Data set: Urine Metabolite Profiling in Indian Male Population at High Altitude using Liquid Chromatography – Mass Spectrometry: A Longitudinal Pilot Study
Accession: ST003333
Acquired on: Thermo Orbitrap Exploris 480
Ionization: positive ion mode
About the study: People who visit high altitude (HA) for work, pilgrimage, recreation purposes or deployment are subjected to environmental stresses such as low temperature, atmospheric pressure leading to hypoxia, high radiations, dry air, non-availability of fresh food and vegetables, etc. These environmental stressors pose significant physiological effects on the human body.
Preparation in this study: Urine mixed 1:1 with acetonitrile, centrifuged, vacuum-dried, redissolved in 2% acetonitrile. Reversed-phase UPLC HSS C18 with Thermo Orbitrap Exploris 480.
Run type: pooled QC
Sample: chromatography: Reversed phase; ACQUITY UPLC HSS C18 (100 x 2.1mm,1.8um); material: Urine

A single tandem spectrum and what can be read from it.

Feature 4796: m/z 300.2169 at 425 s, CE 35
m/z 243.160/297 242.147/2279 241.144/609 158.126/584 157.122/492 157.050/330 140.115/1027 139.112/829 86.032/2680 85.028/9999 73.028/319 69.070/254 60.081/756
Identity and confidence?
CAR 9:1, C16H29NO4, [M+H]+; acylcarnitine by its class-specific fragments.
Fragment ions: 60.081 C3H10N+; 85.028 C4H5O2+; 139.112 C9H15O+ loss of C7H15NO3; 157.122 C9H17O2+ loss of C7H13NO2; 241.144 C13H21O4+ loss of C3H9N
